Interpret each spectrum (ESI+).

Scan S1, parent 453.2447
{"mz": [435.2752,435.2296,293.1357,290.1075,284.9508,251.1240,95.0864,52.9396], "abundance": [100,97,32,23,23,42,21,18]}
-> No annotation. RT 3.4 min.

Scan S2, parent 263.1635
{"mz": [263.1648,245.1534,177.0908,175.1119,165.1274,159.0804,151.1117,149.0962,147.0801,137.0956,135.0805,133.1009,121.0645,119.0856,109.0648,95.0854,93.0697,71.0494], "abundance": [100,59,29,37,28,31,28,28,28,27,35,37,27,38,39,31,38,28], "annotation": ["C16H23O3+ precursor","C16H21O2+ (H2O lost)","C11H13O2+ (C5H10O lost)","C12H15O+ (C4H8O2 lost)","C11H17O+ (C5H6O2 lost)","C11H11O+","C10H15O+","C10H13O+","C10H11O+","C9H13O+","C9H11O+","C10H13+","C8H9O+","C9H11+","C7H9O+","C7H11+","C7H9+","C4H7O+"]}
-> Composition C16H23O3+; not identified further. (p = 0.99). RT 3.3 min.

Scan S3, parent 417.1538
{"mz": [417.1537,233.0801,181.0493,173.0600,167.0700], "abundance": [16,10,20,21,100], "annotation": ["C22H25O8+ precursor","C13H13O4+","C9H9O4+","C11H9O2+","C9H11O3+"]}
-> Composition C22H25O8+; not identified further. Likely class: Furanoid lignans. (p = 0.99). RT 3.4 min.
Ranked candidates for C22H26O9 [M+H-H2O]+: Ciwujiatone, COc1cc(C(=O)C2COC(c3cc(OC)c(O)c(OC)c3)C2CO)cc(OC)c1O: 17%; something else: 83%

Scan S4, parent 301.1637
{"mz": [301.1636,255.1128,227.1278,191.1064,181.1221,177.0545,173.0956,163.1115,153.1273,145.1010,135.1166,121.1009,111.0803,111.0439,109.1010,93.0698,83.0491,67.0544], "abundance": [40,17,75,88,100,22,24,84,50,26,31,25,19,88,24,25,20,27], "annotation": ["C15H25O6+ precursor","","C12H19O4+ (C3H6O2 lost)","C12H15O2+","C11H17O2+","","C12H13O+","C11H15O+","C10H17O+","C11H13+","C10H15+","C9H13+","C7H11O+","C6H7O2+","C8H13+","C7H9+","C5H7O+","C5H7+"]}
-> Best ion formula, uncertain: C15H25O6+. (p = 0.88). RT 3.4 min.

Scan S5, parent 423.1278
{"mz": [405.1883,251.1260,226.0834,225.0758,208.0728,207.0650,197.0440,193.0496,181.0493,180.0782,165.0548,155.0703,153.0547,137.0596,133.0856,123.0429,109.0648,89.0595], "abundance": [12,8,45,28,90,13,41,11,100,27,29,14,17,14,12,9,9,23], "annotation": ["","","C11H14O5+•","C11H13O5+","C11H12O4+•","C11H11O4+","C9H9O5+","C10H9O4+","C9H9O4+","C10H12O3+•","C9H9O3+","C8H11O3+","C8H9O3+","C8H9O2+","C6H13O3+","","C7H9O+","C4H9O2+"]}
-> C20H23O10+; most likely C20H22O10 as [M+H]+. No structure assigned. (p = 0.97). RT 3.3 min.
Ranked candidates for C20H22O10 [M+H]+: COc1cc(C(=O)C(CO)Oc2c(OC)cc(C(=O)O)cc2OC)cc(OC)c1O: 47%; something else: 53%

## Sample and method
Organism or sample type: Homo sapiens
MS platform: Q Exactive
Sample metadata: time: visit 2; treatment: sleep restriction/sleep loss; extract: ethanol-water (9:1); method: C18 reverse phase, positive mode, Q Exactive; material: stool
Title: ONR Primary - Stool
